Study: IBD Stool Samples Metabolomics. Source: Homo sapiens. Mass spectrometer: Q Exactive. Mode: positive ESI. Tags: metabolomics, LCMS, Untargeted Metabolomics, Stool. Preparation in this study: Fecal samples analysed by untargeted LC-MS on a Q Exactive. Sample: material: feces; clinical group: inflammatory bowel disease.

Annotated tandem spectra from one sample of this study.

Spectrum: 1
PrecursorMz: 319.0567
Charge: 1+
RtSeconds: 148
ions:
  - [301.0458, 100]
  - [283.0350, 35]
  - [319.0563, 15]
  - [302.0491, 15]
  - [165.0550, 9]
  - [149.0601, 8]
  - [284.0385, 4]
Ion C14H11N2O7+, likely [M+H]+ of C14H10N2O7; structure open.
Assigned peaks: 301.0458 C14H9N2O6+ loss of H2O; 319.0563 C14H11N2O7+ (precursor)
Candidates for C14H10N2O7 [M+H]+, with the chance of each: 0.06 O=C(O)c1cc(N=Nc2cc(C(=O)O)c(O)cc2O)ccc1O (in silico); 0.03 O=C(O)c1cc(N=Nc2ccc(O)c(C(=O)O)c2O)ccc1O (in silico); 0.03 Nc1c(O)cc(N=C2C(=O)C=CC=C2C(=O)O)c(O)c1C(=O)O; 0.88 other

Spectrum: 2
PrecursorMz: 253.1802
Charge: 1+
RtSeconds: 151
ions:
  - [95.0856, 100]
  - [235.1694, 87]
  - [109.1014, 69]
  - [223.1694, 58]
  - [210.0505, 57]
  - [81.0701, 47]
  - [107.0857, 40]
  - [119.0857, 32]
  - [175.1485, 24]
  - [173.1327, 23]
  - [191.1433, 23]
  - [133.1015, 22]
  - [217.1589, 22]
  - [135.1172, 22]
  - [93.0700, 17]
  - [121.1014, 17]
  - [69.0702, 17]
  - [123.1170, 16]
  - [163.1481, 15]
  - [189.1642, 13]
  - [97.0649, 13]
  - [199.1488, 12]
Ion C15H25O3+, likely [M+H]+ of C15H24O3; structure open.
Assigned peaks: 69.0702 C5H9+; 81.0701 C6H9+; 93.0700 C7H9+; 95.0856 C7H11+; 97.0649 C6H9O+; 107.0857 C8H11+; 109.1014 C8H13+; 119.0857 C9H11+; 121.1014 C9H13+; 123.1170 C9H15+; 133.1015 C10H13+; 135.1172 C10H15+; 163.1481 C12H19+ loss of C3H6O3; 173.1327 C13H17+ loss of C2H8O3; 175.1485 C13H19+ loss of C2H6O3; 189.1642 C14H21+ loss of CH2O2 + H2O; 191.1433 C13H19O+ loss of C2H6O2; 199.1488 C15H19+ loss of 3 H2O; 217.1589 C15H21O+ loss of 2 H2O; 223.1694 C14H23O2+ loss of CH2O; 235.1694 C15H23O2+ loss of H2O

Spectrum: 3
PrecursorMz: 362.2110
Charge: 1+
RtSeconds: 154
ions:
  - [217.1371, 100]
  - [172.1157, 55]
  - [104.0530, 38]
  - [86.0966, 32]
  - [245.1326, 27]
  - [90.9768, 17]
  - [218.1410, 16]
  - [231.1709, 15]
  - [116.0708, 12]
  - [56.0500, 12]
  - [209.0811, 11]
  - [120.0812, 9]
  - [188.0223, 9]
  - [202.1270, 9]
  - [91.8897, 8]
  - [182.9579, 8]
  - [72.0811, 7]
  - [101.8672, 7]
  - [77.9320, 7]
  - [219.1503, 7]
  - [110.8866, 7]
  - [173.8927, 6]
Ion C16H32N3O4S+, likely [M+H]+ of C16H31N3O4S; structure open.
Assigned peaks: 56.0500 C3H6N+; 72.0811 C4H10N+; 86.0966 C5H12N+; 104.0530 C4H10NS+; 116.0708 C5H10NO2+; 120.0812 C8H10N+; 172.1157 C9H18NS+; 202.1270 C10H20NOS+; 217.1371 C10H21N2OS+; 219.1503 C13H19N2O+; 231.1709 C11H23N2O3+; 245.1326 C11H21N2O2S+

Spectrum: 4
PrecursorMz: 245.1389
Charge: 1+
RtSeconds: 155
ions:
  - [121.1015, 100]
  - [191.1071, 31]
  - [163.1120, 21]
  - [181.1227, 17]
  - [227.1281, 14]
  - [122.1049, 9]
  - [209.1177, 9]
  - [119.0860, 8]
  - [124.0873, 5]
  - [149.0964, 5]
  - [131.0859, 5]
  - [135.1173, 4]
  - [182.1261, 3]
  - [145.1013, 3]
Ion C12H21O5+, likely [M+H]+ of C12H20O5; structure open.
Assigned peaks: 119.0860 C9H11+; 121.1015 C9H13+; 131.0859 C10H11+; 149.0964 C10H13O+ loss of C2H8O4; 163.1120 C11H15O+ loss of CH6O4; 181.1227 C11H17O2+ loss of CH2O2 + H2O; 191.1071 C12H15O2+ loss of 3 H2O; 209.1177 C12H17O3+ loss of 2 H2O; 227.1281 C12H19O4+ loss of H2O

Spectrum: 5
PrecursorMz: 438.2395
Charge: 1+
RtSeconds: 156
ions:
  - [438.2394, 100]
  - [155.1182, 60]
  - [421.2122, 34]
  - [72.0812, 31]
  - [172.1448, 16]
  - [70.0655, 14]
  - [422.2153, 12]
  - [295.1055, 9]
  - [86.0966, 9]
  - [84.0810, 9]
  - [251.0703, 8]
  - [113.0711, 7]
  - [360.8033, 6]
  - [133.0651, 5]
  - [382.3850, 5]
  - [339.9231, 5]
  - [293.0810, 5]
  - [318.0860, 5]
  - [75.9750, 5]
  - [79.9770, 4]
The ion is C25H32N3O4+.
Assigned peaks: 70.0655 C4H8N+; 72.0812 C4H10N+; 84.0810 C5H10N+; 86.0966 C5H12N+; 113.0711 C5H9N2O+; 133.0651 C9H9O+; 155.1182 C8H15N2O+; 172.1448 C8H18N3O+; 251.0703 C16H11O3+; 293.0810 C18H13O4+; 421.2122 C25H29N2O4+ loss of NH3; 438.2394 C25H32N3O4+ (precursor)

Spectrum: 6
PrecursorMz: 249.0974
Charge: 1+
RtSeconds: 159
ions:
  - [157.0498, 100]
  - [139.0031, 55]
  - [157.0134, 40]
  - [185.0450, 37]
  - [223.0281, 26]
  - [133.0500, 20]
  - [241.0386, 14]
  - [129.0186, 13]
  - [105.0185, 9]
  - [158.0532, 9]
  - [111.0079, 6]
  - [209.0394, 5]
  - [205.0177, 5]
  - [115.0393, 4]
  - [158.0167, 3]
Ion C10H17O7+, likely [M+H]+ of C10H16O7; structure open.
Assigned peaks: 105.0185 C3H5O4+; 111.0079 C5H3O3+; 129.0186 C5H5O4+; 133.0500 C5H9O4+; 157.0498 C7H9O4+ loss of C3H8O3; 185.0450 C8H9O5+ loss of C2H8O2
Candidates for C10H16O7 [M+H]+, with the chance of each: 0.30 5-ethoxy-3-ethoxycarbonyl-3-hydroxy-5-oxopentanoic acid, CCOC(=O)CC(O)(CC(=O)O)C(=O)OCC; 0.29 CCOC(=O)CC(O)(CC(=O)OCC)C(=O)O; 0.05 2-ethoxy-2-(2-ethoxy-2-oxoethyl)butanedioic acid, CCOC(=O)CC(CC(=O)O)(OCC)C(=O)O; 0.36 other

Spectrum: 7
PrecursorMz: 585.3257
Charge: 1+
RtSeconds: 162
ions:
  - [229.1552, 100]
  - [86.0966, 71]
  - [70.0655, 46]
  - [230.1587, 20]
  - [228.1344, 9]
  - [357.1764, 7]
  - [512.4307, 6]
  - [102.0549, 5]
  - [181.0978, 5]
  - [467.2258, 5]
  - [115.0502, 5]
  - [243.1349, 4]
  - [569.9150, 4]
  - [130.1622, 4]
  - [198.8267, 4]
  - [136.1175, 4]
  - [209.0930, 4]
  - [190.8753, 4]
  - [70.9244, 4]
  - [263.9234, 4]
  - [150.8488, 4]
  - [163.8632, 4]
Ion C26H45N6O9+, likely [M+H]+ of C26H44N6O9; structure open.
Assigned peaks: 70.0655 C4H8N+; 86.0966 C5H12N+; 102.0549 C4H8NO2+; 115.0502 C4H7N2O2+; 181.0978 C9H13N2O2+; 209.0930 C10H13N2O3+; 228.1344 C10H18N3O3+; 229.1552 C11H21N2O3+; 357.1764 C15H25N4O6+; 467.2258 C20H31N6O7+

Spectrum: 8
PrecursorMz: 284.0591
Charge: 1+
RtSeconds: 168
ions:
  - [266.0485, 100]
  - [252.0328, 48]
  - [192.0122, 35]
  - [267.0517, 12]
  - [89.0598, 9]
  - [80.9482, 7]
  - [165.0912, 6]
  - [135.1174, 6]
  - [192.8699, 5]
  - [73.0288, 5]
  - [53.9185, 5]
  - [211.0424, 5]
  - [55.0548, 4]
Best ion formula, uncertain: C12H14NO5S+.
Assigned peaks: 55.0548 C4H7+; 73.0288 C3H5O2+; 89.0598 C4H9O2+; 165.0912 C10H13O2+; 192.0122 C9H6NO2S+ loss of C3H8O3; 211.0424 C10H11O3S+ loss of C2H3NO2; 252.0328 C11H10NO4S+ loss of CH4O; 266.0485 C12H12NO4S+ loss of H2O

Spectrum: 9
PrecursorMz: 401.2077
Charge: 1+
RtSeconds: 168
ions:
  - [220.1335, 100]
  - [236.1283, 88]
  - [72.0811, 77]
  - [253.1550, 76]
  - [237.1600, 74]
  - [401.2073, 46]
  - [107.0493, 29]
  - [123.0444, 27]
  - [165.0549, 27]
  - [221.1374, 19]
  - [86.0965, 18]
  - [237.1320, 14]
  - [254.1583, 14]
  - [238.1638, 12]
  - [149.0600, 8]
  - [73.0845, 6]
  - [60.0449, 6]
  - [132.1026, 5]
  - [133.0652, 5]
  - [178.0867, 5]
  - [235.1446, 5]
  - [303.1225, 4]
Ion C22H29N2O5+, likely [M+H]+ of C22H28N2O5; structure open.
Assigned peaks: 60.0449 C2H6NO+; 72.0811 C4H10N+; 86.0965 C5H12N+; 107.0493 C7H7O+; 123.0444 C7H7O2+; 132.1026 C6H14NO2+; 133.0652 C9H9O+; 149.0600 C9H9O2+; 165.0549 C9H9O3+; 178.0867 C10H12NO2+; 220.1335 C13H18NO2+; 235.1446 C13H19N2O2+; 236.1283 C13H18NO3+; 237.1600 C13H21N2O2+; 253.1550 C13H21N2O3+; 303.1225 C17H19O5+ loss of C5H10N2; 401.2073 C22H29N2O5+ (precursor)
Candidates for C22H28N2O5 [M+H]+, with the chance of each: 0.21 O=C(CCc1ccc(O)cc1)NCCCCNC(=O)CCc1ccc(O)c(O)c1 (in silico); 0.79 other

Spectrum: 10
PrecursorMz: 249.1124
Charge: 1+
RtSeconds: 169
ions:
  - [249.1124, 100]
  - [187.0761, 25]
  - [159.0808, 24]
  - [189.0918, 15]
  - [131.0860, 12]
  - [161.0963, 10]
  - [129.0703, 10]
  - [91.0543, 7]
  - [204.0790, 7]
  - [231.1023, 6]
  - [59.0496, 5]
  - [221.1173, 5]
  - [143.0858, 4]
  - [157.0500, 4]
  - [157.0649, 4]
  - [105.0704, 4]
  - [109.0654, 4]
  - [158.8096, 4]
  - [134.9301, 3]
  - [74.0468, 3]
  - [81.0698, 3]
The ion is C14H17O4+.
Assigned peaks: 59.0496 C3H7O+; 81.0698 C6H9+; 91.0543 C7H7+; 105.0704 C8H9+; 109.0654 C7H9O+; 129.0703 C10H9+; 131.0860 C10H11+; 143.0858 C11H11+; 157.0500 C7H9O4+ loss of C7H8; 157.0649 C11H9O+ loss of C3H8O3; 159.0808 C11H11O+ loss of C3H6O3; 161.0963 C11H13O+ loss of C3H4O3; 187.0761 C12H11O2+ loss of C2H6O2; 189.0918 C12H13O2+ loss of C2H4O2; 204.0790 C12H12O3+•; 221.1173 C13H17O3+ loss of CO; 231.1023 C14H15O3+ loss of H2O; 249.1124 C14H17O4+ (precursor)

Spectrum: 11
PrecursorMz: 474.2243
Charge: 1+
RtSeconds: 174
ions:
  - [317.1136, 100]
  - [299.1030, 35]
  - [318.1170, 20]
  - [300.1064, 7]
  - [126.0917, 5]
The ion is C24H32N3O7+.
Assigned peaks: 126.0917 C7H12NO+; 299.1030 C16H15N2O4+; 317.1136 C16H17N2O5+

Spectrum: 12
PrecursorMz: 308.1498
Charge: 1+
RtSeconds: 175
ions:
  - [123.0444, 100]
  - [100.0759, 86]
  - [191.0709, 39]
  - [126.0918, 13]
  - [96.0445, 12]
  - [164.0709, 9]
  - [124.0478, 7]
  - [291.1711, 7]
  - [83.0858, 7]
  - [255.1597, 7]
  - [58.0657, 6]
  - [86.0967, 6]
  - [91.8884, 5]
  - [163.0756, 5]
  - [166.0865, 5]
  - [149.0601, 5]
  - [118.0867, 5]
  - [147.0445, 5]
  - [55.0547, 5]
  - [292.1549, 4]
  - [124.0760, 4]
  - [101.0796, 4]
The ion is C16H22NO5+.
Assigned peaks: 55.0547 C4H7+; 58.0657 C3H8N+; 83.0858 C6H11+; 86.0967 C5H12N+; 96.0445 C5H6NO+; 100.0759 C5H10NO+; 118.0867 C5H12NO2+; 123.0444 C7H7O2+; 124.0760 C7H10NO+; 126.0918 C7H12NO+; 147.0445 C9H7O2+; 149.0601 C9H9O2+; 163.0756 C10H11O2+; 164.0709 C9H10NO2+; 166.0865 C9H12NO2+; 191.0709 C11H11O3+

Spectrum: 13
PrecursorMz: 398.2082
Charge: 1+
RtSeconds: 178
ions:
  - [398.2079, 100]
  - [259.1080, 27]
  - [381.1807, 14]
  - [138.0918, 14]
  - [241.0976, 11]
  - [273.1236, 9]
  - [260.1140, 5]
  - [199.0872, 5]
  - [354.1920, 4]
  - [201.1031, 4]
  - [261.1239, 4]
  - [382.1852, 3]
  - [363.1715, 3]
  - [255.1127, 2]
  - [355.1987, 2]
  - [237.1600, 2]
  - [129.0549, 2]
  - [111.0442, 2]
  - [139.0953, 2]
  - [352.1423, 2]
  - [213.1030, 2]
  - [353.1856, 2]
Ion C22H28N3O4+, likely [M+H]+ of C22H27N3O4; structure open.
Assigned peaks: 111.0442 C6H7O2+; 129.0549 C6H9O3+; 138.0918 C8H12NO+; 199.0872 C12H11N2O+; 201.1031 C12H13N2O+; 213.1030 C13H13N2O+; 237.1600 C13H21N2O2+; 241.0976 C14H13N2O2+; 255.1127 C15H15N2O2+; 259.1080 C14H15N2O3+; 261.1239 C14H17N2O3+; 273.1236 C15H17N2O3+; 353.1856 C21H25N2O3+ loss of CH3NO; 363.1715 C22H23N2O3+ loss of H2O + NH3; 381.1807 C22H25N2O4+ loss of NH3; 398.2079 C22H28N3O4+ (precursor)

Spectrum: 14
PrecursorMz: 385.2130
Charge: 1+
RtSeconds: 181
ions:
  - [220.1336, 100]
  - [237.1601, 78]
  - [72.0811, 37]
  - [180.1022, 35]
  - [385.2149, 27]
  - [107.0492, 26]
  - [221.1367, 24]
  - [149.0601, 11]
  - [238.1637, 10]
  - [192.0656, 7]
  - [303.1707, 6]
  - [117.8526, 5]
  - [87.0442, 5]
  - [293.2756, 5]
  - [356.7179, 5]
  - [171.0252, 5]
The ion is C22H29N2O4+.
Assigned peaks: 72.0811 C4H10N+; 87.0442 C4H7O2+; 107.0492 C7H7O+; 149.0601 C9H9O2+; 180.1022 C10H14NO2+; 192.0656 C10H10NO3+; 220.1336 C13H18NO2+; 237.1601 C13H21N2O2+; 303.1707 C17H23N2O3+ loss of C5H6O; 385.2149 C22H29N2O4+ (precursor)

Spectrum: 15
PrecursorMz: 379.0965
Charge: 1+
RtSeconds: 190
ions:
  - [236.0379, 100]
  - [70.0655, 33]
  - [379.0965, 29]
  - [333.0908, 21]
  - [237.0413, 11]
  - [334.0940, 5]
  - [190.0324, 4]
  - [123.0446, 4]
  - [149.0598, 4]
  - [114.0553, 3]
Ion C17H19N2O6S+, likely [M+H]+ of C17H18N2O6S; structure open. Likely class: Carboxylic acids and derivatives.
Assigned peaks: 70.0655 C4H8N+; 190.0324 C10H8NOS+; 236.0379 C11H10NO3S+; 333.0908 C16H17N2O4S+ loss of CH2O2; 379.0965 C17H19N2O6S+ (precursor)

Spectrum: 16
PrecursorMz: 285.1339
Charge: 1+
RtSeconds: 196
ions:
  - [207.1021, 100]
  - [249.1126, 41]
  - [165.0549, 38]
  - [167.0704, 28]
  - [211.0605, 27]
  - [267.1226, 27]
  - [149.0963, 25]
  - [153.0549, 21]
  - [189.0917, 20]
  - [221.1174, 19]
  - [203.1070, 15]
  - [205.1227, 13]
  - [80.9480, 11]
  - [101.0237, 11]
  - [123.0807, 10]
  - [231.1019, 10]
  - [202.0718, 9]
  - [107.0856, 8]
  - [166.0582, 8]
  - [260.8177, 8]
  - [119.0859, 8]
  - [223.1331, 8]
Ion C14H21O6+, likely [M+H]+ of C14H20O6; structure open.
Assigned peaks: 101.0237 C4H5O3+; 107.0856 C8H11+; 119.0859 C9H11+; 123.0807 C8H11O+; 149.0963 C10H13O+; 153.0549 C8H9O3+; 165.0549 C9H9O3+; 167.0704 C9H11O3+; 189.0917 C12H13O2+ loss of C2H8O4; 203.1070 C13H15O2+ loss of CH6O4; 205.1227 C13H17O2+ loss of CH4O4; 207.1021 C12H15O3+ loss of C2H6O3; 211.0605 C10H11O5+ loss of C4H10O; 221.1174 C13H17O3+ loss of CH2O2 + H2O; 223.1331 C13H19O3+ loss of CH2O3; 231.1019 C14H15O3+ loss of 3 H2O; 249.1126 C14H17O4+ loss of 2 H2O; 267.1226 C14H19O5+ loss of H2O
Candidates for C14H20O6 [M+H]+, with the chance of each: 0.21 Cc1c(CCCC(C)O)oc(CCC(=O)O)c1C(=O)O; 0.79 other

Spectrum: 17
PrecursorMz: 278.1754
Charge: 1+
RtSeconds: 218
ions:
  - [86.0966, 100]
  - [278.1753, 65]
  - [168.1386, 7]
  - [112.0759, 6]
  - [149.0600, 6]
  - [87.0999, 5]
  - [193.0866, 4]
The ion is C16H24NO3+.
Assigned peaks: 86.0966 C5H12N+; 112.0759 C6H10NO+; 149.0600 C9H9O2+; 168.1386 C10H18NO+; 193.0866 C11H13O3+ loss of C5H11N; 278.1753 C16H24NO3+ (precursor)

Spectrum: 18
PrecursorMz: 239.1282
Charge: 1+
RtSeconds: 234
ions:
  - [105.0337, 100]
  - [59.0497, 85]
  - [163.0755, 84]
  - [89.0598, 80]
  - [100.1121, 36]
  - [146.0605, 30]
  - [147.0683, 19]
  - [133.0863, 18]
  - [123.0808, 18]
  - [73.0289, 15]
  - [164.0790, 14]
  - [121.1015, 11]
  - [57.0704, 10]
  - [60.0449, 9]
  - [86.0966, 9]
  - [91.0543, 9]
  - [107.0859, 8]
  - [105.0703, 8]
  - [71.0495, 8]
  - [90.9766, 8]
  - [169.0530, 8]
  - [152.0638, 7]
Ion C13H19O4+, likely [M+H]+ of C13H18O4; structure open.
Assigned peaks: 57.0704 C4H9+; 59.0497 C3H7O+; 71.0495 C4H7O+; 73.0289 C3H5O2+; 89.0598 C4H9O2+; 91.0543 C7H7+; 105.0337 C7H5O+; 105.0703 C8H9+; 107.0859 C8H11+; 121.1015 C9H13+; 123.0808 C8H11O+; 133.0863 C6H13O3+; 163.0755 C10H11O2+ loss of C3H8O2

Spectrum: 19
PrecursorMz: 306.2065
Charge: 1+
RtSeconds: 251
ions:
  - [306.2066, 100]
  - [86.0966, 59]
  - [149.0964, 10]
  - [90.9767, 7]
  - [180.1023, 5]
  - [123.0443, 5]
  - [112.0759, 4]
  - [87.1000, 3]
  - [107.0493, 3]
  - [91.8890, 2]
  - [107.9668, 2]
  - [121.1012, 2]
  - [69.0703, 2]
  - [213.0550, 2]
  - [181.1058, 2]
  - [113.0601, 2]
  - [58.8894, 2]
Ion C18H28NO3+, likely [M+H]+ of C18H27NO3; structure open.
Assigned peaks: 86.0966 C5H12N+; 107.0493 C7H7O+; 112.0759 C6H10NO+; 123.0443 C7H7O2+; 149.0964 C10H13O+; 180.1023 C10H14NO2+; 306.2066 C18H28NO3+ (precursor)
Candidates for C18H27NO3 [M+H]+, with the chance of each: 0.23 O=C(CCCCCCc1ccc(O)c(O)c1)N1CCCCC1 (in silico); 0.77 other

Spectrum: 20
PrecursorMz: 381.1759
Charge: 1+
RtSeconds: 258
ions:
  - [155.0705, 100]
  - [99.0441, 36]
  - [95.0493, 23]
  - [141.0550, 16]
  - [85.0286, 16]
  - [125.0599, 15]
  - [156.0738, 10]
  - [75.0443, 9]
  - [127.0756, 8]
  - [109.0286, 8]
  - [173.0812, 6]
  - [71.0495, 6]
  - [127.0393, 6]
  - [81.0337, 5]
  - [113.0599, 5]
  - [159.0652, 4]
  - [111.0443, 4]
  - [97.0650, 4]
The ion is C16H29O10+.
Assigned peaks: 71.0495 C4H7O+; 75.0443 C3H7O2+; 81.0337 C5H5O+; 85.0286 C4H5O2+; 95.0493 C6H7O+; 99.0441 C5H7O2+; 109.0286 C6H5O2+; 113.0599 C6H9O2+; 125.0599 C7H9O2+; 127.0393 C6H7O3+; 127.0756 C7H11O2+; 141.0550 C7H9O3+; 155.0705 C8H11O3+; 159.0652 C7H11O4+; 173.0812 C8H13O4+
Candidates for C16H30O11 [M+H-H2O]+, with the chance of each: 0.30 COCC1OC(OC2C(COC)OC(O)C(OC)C2O)C(OC)C(O)C1O; 0.12 COCC1OC(OC2C(COC)OC(O)C(O)C2OC)C(O)C(OC)C1O; 0.58 other

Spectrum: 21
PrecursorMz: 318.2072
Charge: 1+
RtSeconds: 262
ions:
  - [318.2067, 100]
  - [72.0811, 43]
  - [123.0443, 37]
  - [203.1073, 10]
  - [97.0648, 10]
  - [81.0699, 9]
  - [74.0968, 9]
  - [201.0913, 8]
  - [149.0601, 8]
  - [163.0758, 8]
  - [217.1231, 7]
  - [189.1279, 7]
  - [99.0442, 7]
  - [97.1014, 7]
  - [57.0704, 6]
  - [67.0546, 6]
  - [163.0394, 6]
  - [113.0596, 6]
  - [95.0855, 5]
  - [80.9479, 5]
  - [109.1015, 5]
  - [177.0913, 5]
The ion is C19H28NO3+.
Assigned peaks: 57.0704 C4H9+; 67.0546 C5H7+; 72.0811 C4H10N+; 74.0968 C4H12N+; 81.0699 C6H9+; 95.0855 C7H11+; 97.0648 C6H9O+; 97.1014 C7H13+; 99.0442 C5H7O2+; 109.1015 C8H13+; 113.0596 C6H9O2+; 123.0443 C7H7O2+; 149.0601 C9H9O2+; 163.0394 C9H7O3+; 163.0758 C10H11O2+; 177.0913 C11H13O2+; 189.1279 C13H17O+; 201.0913 C13H13O2+; 203.1073 C13H15O2+; 217.1231 C14H17O2+; 318.2067 C19H28NO3+ (precursor)

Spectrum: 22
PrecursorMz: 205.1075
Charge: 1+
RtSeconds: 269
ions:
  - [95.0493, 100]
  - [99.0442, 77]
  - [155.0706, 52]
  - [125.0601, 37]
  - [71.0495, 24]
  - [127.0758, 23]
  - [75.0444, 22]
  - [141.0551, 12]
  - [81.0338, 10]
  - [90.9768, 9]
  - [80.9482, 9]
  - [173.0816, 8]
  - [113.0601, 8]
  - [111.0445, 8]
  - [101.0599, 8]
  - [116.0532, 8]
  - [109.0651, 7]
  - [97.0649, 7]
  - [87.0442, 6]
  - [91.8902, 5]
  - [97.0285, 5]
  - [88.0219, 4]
The ion is C9H17O5+.
Assigned peaks: 71.0495 C4H7O+; 75.0444 C3H7O2+; 81.0338 C5H5O+; 87.0442 C4H7O2+; 95.0493 C6H7O+; 97.0285 C5H5O2+; 97.0649 C6H9O+; 99.0442 C5H7O2+; 101.0599 C5H9O2+; 109.0651 C7H9O+ loss of C2H8O4; 111.0445 C6H7O2+ loss of C3H10O3; 113.0601 C6H9O2+ loss of C3H8O3; 125.0601 C7H9O2+ loss of C2H8O3; 127.0758 C7H11O2+ loss of C2H6O3; 141.0551 C7H9O3+ loss of C2H8O2; 155.0706 C8H11O3+ loss of CH6O2; 173.0816 C8H13O4+ loss of CH4O

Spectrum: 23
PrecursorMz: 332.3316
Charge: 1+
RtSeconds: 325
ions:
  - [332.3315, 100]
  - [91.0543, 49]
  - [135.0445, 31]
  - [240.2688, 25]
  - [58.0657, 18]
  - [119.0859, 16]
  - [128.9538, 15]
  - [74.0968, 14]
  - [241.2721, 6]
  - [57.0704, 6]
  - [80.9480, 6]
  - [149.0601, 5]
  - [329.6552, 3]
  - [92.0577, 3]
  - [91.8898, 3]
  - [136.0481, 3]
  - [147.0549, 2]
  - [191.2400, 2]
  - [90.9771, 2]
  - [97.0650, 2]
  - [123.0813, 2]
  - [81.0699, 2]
The ion is C23H42N+. Likely class: Benzene and substituted derivatives.
Assigned peaks: 57.0704 C4H9+; 58.0657 C3H8N+; 74.0968 C4H12N+; 81.0699 C6H9+; 91.0543 C7H7+; 119.0859 C9H11+; 240.2688 C16H34N+ loss of C7H8; 332.3315 C23H42N+ (precursor)

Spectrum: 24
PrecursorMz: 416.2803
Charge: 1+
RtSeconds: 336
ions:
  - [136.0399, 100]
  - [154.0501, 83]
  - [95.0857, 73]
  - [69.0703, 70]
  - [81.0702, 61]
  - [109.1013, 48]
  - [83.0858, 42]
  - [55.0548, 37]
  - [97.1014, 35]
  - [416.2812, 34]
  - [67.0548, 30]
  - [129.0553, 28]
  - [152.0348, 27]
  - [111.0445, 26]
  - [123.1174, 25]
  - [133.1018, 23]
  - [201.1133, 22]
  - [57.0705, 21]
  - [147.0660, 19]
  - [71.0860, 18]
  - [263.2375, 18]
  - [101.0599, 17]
The ion is C25H38NO4+. Likely class: Benzene and substituted derivatives.
Assigned peaks: 55.0548 C4H7+; 57.0705 C4H9+; 67.0548 C5H7+; 69.0703 C5H9+; 71.0860 C5H11+; 81.0702 C6H9+; 83.0858 C6H11+; 95.0857 C7H11+; 97.1014 C7H13+; 101.0599 C5H9O2+; 109.1013 C8H13+; 111.0445 C6H7O2+; 123.1174 C9H15+; 129.0553 C6H9O3+; 133.1018 C10H13+; 136.0399 C7H6NO2+; 147.0660 C6H11O4+; 152.0348 C7H6NO3+; 154.0501 C7H8NO3+; 201.1133 C10H17O4+; 263.2375 C18H31O+; 416.2812 C25H38NO4+ (precursor)

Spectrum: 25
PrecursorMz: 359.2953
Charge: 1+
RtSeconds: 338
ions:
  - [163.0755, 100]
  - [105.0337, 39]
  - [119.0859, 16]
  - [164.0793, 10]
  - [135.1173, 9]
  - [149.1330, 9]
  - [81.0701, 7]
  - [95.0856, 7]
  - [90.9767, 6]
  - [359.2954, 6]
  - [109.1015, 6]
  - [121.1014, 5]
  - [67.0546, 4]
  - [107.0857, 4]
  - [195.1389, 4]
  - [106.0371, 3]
The ion is C24H39O2+.
Assigned peaks: 81.0701 C6H9+; 95.0856 C7H11+; 105.0337 C7H5O+; 109.1015 C8H13+; 119.0859 C9H11+; 121.1014 C9H13+; 135.1173 C10H15+; 149.1330 C11H17+; 163.0755 C10H11O2+; 359.2954 C24H39O2+ (precursor)
Candidates for C24H38O2 [M+H]+, with the chance of each: 0.45 1-Phenyloctadecane-1,3-dione, CCCCCCCCCCCCCCCC(=O)CC(=O)c1ccccc1; 0.04 [(E)-heptadec-1-enyl] benzoate, CCCCCCCCCCCCCCCC=COC(=O)c1ccccc1; 0.51 other

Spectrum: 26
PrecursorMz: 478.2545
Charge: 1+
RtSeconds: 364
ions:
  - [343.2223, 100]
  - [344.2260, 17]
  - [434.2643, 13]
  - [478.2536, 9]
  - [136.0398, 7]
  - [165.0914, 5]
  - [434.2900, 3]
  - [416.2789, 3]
Unknown.

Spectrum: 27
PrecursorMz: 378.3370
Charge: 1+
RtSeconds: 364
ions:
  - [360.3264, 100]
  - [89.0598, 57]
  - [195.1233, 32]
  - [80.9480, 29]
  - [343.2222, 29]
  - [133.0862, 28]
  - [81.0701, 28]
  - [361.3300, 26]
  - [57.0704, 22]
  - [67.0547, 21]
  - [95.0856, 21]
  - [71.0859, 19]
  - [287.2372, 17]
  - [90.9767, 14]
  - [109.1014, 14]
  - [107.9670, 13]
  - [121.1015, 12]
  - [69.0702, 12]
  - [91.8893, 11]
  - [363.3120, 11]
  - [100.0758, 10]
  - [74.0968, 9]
The ion is C24H44NO2+.
Assigned peaks: 57.0704 C4H9+; 67.0547 C5H7+; 69.0702 C5H9+; 71.0859 C5H11+; 81.0701 C6H9+; 95.0856 C7H11+; 109.1014 C8H13+; 121.1015 C9H13+; 360.3264 C24H42NO+ loss of H2O
